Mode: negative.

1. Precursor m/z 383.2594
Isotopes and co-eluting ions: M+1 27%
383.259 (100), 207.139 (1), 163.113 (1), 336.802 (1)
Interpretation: The ion is C25H35O3-. Estimated probability 0.96. Observed at 23.4 min. Collision energy 21.5.

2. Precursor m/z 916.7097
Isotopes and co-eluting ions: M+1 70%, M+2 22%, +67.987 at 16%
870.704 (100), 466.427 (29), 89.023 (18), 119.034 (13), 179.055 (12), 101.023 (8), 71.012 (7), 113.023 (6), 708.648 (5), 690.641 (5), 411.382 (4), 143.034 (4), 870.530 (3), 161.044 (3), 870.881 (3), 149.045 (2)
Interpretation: The ion is C51H98NO12-. Likely class: Sphingolipids. Estimated probability 0.98. Observed at 22.7 min. Collision energy 21.5.

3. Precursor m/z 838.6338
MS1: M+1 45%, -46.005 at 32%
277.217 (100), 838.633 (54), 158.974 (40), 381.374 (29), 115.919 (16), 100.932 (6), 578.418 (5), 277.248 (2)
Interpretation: Lipid: PE 18:3_25:0 (C48H90NO8P, [M-H]-). Double-bond positions are not determined. Observed at 23.4 min. Collision energy 21.5.

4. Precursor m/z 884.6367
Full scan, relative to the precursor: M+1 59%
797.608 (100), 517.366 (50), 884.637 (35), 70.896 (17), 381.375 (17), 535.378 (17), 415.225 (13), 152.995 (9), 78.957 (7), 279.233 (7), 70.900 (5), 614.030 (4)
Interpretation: Likely formula C49H92NO10P ([M-H]-, ion C49H91NO10P-). Likely class: Glycerophospholipids. Estimated probability 0.97. Observed at 23.0 min. Collision energy 21.5.

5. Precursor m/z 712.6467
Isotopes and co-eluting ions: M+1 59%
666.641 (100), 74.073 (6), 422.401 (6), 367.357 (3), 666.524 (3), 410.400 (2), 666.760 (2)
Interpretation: The ion is C43H86NO6-. Likely class: Sphingolipids. Estimated probability 1.00. Observed at 23.7 min. Collision energy 21.5.

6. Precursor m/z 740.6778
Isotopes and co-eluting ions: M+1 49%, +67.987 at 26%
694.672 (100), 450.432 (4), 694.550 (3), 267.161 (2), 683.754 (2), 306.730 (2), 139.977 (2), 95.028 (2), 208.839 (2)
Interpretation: The ion is C45H90NO6-. Likely class: Sphingolipids. Estimated probability 1.00. Observed at 25.3 min. Collision energy 21.5.

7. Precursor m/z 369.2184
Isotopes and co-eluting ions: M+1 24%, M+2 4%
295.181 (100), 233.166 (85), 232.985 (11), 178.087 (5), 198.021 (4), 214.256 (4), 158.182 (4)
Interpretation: Best ion formula, uncertain: C22H29N2O3-. Estimated probability 0.67. Observed at 30.5 min. Collision energy 21.5.

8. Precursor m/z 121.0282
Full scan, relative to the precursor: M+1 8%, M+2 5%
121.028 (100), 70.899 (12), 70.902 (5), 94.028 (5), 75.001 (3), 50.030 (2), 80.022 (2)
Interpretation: Unknown. Observed at 27.8 min. Collision energy 21.5.

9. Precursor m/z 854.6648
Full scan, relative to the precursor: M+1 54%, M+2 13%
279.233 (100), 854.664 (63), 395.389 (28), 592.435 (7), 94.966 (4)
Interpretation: Lipid: PE 18:2_26:0 (C49H94NO8P, [M-H]-). Observed at 25.1 min. Collision energy 21.5.

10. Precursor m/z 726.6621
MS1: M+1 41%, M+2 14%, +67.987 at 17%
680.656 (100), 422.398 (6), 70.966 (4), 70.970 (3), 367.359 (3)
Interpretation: The ion is C44H88NO6-. Likely class: Sphingolipids. Estimated probability 1.00. Observed at 24.3 min. Collision energy 21.5.

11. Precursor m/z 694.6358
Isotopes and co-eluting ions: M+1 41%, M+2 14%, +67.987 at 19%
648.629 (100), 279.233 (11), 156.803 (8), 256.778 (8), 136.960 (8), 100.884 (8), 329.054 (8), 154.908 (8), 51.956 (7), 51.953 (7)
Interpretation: The ion is C43H84NO5-. Likely class: Sphingolipids. Estimated probability 0.93. Observed at 23.4 min. Collision energy 21.5.

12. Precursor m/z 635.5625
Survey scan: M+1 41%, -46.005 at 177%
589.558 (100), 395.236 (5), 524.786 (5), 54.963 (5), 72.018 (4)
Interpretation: The ion is C40H75O5-. Likely class: Glycerolipids. Estimated probability 0.96. Observed at 25.7 min. Collision energy 21.5.

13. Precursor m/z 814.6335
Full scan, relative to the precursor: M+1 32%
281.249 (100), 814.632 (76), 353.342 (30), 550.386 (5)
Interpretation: Likely formula C46H90NO8P ([M-H]-, ion C46H89NO8P-). Likely class: Glycerophospholipids. Estimated probability 1.00. Observed at 24.1 min. Collision energy 21.5.

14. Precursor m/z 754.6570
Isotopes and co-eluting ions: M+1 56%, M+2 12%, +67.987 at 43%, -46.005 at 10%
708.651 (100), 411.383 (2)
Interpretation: The ion is C45H88NO7-. Likely class: Sphingolipids. Estimated probability 1.00. Observed at 24.1 min. Collision energy 21.5.

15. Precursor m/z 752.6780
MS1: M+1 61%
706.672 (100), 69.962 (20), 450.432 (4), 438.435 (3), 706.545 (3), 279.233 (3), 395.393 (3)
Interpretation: The ion is C46H90NO6-. Likely class: Sphingolipids. Estimated probability 1.00. Observed at 25.2 min. Collision energy 21.5.

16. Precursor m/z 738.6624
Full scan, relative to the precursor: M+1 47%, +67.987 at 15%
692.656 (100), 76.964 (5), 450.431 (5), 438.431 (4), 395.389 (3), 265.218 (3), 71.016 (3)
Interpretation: The ion is C45H88NO6-. Likely class: Sphingolipids. Estimated probability 1.00. Observed at 24.7 min. Collision energy 21.5.

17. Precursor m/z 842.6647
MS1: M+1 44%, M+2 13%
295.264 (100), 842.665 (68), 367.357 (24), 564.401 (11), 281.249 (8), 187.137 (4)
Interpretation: Likely formula C48H94NO8P ([M-H]-, ion C48H93NO8P-). Likely class: Glycerophospholipids. Estimated probability 1.00. Observed at 25.2 min. Collision energy 21.5.

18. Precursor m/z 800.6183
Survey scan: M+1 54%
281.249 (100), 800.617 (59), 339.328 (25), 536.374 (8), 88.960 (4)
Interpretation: Likely formula C45H88NO8P ([M-H]-, ion C45H87NO8P-). Likely class: Glycerophospholipids. Estimated probability 1.00. Observed at 23.0 min. Collision energy 21.5.

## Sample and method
Source: Solanum lycopersicum
MS platform: Thermo Q Exactive Plus Orbitrap
This injection: extract: isopropanol/chloroform/methanol lipid extraction; strain: Moneymaker; treatment: control (no waterlogging); method: C30 reversed phase, negative mode; material: roots; chromatography: Reversed phase; Thermo Accucore C30 (150 x 2.1mm,2.6um)
Study: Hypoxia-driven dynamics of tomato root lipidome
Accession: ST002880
